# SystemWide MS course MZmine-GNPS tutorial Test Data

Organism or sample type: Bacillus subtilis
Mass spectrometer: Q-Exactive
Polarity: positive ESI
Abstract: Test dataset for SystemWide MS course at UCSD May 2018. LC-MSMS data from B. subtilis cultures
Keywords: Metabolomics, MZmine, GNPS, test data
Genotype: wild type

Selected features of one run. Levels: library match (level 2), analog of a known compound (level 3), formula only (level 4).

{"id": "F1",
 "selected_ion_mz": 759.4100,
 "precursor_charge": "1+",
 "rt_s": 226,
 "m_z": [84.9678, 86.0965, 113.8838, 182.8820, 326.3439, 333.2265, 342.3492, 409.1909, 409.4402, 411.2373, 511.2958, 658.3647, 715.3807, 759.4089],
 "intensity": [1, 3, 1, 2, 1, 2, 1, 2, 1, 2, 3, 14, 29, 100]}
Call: Unassigned.

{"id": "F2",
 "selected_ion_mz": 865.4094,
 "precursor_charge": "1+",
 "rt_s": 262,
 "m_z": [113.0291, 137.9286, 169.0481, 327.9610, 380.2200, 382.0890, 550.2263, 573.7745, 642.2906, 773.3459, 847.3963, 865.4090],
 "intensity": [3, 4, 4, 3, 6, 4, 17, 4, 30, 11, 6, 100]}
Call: Unassigned.

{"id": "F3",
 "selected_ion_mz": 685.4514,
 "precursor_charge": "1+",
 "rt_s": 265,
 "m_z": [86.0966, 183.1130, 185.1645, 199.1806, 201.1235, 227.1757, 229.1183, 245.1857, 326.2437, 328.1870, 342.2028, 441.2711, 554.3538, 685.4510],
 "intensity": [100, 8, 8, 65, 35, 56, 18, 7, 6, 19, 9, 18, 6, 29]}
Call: Likely formula C33H60N6O9 ([M+H]+, ion C33H61N6O9+). Likely class: Carboxylic acids and derivatives.
Fragment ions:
- 86.0966: C5H12N+
- 183.1130: C9H15N2O2+
- 185.1645: C10H21N2O+
- 199.1806: C11H23N2O+
- 201.1235: C9H17N2O3+
- 227.1757: C12H23N2O2+
- 229.1183: C10H17N2O4+
- 245.1857: C12H25N2O3+
- 326.2437: C17H32N3O3+
- 328.1870: C15H26N3O5+
- 342.2028: C16H28N3O5+
- 441.2711: C21H37N4O6+
- 554.3538: C27H48N5O7+
- 685.4510: C33H61N6O9+ precursor

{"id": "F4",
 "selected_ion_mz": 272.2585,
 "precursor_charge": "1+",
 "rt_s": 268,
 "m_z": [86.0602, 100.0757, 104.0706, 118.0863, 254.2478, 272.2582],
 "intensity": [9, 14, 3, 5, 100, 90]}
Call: Likely formula C16H33NO2 ([M+H]+, ion C16H34NO2+).
Fragment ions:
- 86.0602: C4H8NO+
- 100.0757: C5H10NO+
- 118.0863: C5H12NO2+
- 254.2478: C16H32NO+ loss of H2O
- 272.2582: C16H34NO2+ precursor
Candidates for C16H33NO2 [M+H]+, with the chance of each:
- CCCCCCCCCCCCN1CCOC(O)C1 (in silico) 0.11
- something else 0.89

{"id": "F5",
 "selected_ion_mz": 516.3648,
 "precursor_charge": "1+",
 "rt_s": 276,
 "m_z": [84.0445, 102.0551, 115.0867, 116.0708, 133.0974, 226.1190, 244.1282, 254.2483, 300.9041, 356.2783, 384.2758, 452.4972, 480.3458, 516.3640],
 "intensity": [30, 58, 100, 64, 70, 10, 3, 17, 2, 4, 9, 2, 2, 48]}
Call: Likely formula C26H49N3O7 ([M+H]+, ion C26H50N3O7+).
Fragment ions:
- 84.0445: C4H6NO+
- 102.0551: C4H8NO2+
- 115.0867: C5H11N2O+
- 116.0708: C5H10NO2+
- 133.0974: C5H13N2O2+
- 226.1190: C10H16N3O3+
- 254.2483: C16H32NO+
- 384.2758: C21H38NO5+
- 516.3640: C26H50N3O7+ precursor

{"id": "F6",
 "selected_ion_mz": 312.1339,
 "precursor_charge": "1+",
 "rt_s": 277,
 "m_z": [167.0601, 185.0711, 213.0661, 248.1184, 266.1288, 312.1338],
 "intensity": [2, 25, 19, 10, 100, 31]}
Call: Likely formula C17H17N3O3 ([M+H]+, ion C17H18N3O3+).
Fragment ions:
- 185.0711: C11H9N2O+
- 213.0661: C12H9N2O2+ loss of C5H9NO
- 248.1184: C16H14N3+ loss of CH2O2 + H2O
- 266.1288: C16H16N3O+ loss of CH2O2
- 312.1338: C17H18N3O3+ precursor
Candidates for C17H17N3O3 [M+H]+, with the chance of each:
- CC(C)C(NC(=O)c1cc2c(cn1)[nH]c1ccccc12)C(=O)O 0.31
- CC(C)C(NC(=O)c1nccc2c1[nH]c1ccccc12)C(=O)O (in silico) 0.09
- something else 0.60

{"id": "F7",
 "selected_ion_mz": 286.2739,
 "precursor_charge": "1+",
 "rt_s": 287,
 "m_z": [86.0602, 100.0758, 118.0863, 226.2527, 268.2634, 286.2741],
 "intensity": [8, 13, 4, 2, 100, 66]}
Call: Likely formula C17H35NO2 ([M+H]+, ion C17H36NO2+).
Fragment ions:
- 86.0602: C4H8NO+
- 100.0758: C5H10NO+
- 118.0863: C5H12NO2+
- 268.2634: C17H34NO+ loss of H2O
- 286.2741: C17H36NO2+ precursor

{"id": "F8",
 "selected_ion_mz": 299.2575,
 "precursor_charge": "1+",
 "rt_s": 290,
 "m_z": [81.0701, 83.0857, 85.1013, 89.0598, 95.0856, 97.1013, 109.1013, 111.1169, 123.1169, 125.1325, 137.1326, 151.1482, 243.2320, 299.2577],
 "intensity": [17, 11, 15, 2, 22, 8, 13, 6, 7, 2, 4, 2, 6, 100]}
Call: The ion is C18H35O3+.
Fragment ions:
- 81.0701: C6H9+
- 83.0857: C6H11+
- 85.1013: C6H13+
- 95.0856: C7H11+
- 97.1013: C7H13+
- 109.1013: C8H13+
- 111.1169: C8H15+
- 123.1169: C9H15+
- 125.1325: C9H17+
- 137.1326: C10H17+
- 151.1482: C11H19+
- 243.2320: C15H31O2+ loss of C3H4O
- 299.2577: C18H35O3+ precursor

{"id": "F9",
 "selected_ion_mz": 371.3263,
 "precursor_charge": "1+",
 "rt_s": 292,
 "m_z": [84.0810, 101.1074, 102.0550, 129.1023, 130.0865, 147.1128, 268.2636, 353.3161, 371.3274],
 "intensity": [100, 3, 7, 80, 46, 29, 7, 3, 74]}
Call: Level 2: C21H42N2O3 | [M+H]+ | CCCCCCCCCCCCCCC(=O)NC(CCCCN)C(=O)O Branching and double-bond position are not determined by this spectrum.
Fragment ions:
- 84.0810: C5H10N+
- 101.1074: C5H13N2+
- 129.1023: C6H13N2O+
- 130.0865: C6H12NO2+
- 147.1128: C6H15N2O2+
- 268.2636: C17H34NO+
- 353.3161: C21H41N2O2+ loss of H2O
- 371.3274: C21H43N2O3+ precursor

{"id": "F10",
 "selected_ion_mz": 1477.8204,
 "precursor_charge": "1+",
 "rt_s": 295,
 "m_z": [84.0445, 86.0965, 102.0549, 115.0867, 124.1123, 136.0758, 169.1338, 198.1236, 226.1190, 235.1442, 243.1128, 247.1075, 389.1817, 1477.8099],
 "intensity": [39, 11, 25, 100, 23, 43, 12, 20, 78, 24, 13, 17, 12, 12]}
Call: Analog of Plipistatin (CCCCCCCCCCCCCC(O)CC(=O)NC(CCC(=O)O)C(=O)NC(CCCN)C(=O)NC1Cc2ccc(cc2)OC(=O)C(C(C)CC)NC(=O)C(Cc2ccc(O)cc2)NC(=O)C(CCC(N)=O)NC(=O)C2CCCN2C(=O)C(C)NC(=O)C(CCC(=O)O)NC(=O)C(C(C)O)NC1=O); mass difference +14.0157, +CH2. Likely C73H112N12O20, observed as [M+H]+. Probably one more CH2 (methylated form or homolog); the site is not known. The formula is firmer than the structure.
Fragment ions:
- 84.0445: C4H6NO+
- 86.0965: C5H12N+
- 102.0549: C4H8NO2+
- 115.0867: C5H11N2O+
- 136.0758: C8H10NO+
- 198.1236: C9H16N3O2+
- 226.1190: C10H16N3O3+
- 243.1128: C14H15N2O2+
- 247.1075: C13H15N2O3+
- 1477.8099: C73H113N12O20+ precursor

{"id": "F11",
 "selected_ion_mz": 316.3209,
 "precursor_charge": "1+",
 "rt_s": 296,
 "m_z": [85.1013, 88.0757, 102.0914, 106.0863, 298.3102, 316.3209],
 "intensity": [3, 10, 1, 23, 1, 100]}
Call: The ion is C19H42NO2+.
Fragment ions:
- 85.1013: C6H13+
- 316.3209: C19H42NO2+ precursor

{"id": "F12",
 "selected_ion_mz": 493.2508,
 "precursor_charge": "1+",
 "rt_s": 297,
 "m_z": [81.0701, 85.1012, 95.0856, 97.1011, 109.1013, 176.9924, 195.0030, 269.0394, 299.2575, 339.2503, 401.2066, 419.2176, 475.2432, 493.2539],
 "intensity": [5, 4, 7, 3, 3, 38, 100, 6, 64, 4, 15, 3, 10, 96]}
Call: [M+Na]+ of LPG 15:0, C21H43O9P.
Fragment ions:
- 81.0701: C6H9+
- 95.0856: C7H11+
- 176.9924: C3H7NaO5P+
- 195.0030: C3H9NaO6P+
- 269.0394: C6H15NaO8P+
- 299.2575: C18H35O3+
- 339.2503: C18H36NaO4+
- 401.2066: C18H35NaO6P+ loss of C3H8O3
- 475.2432: C21H41NaO8P+ loss of H2O
- 493.2539: C21H43NaO9P+ precursor
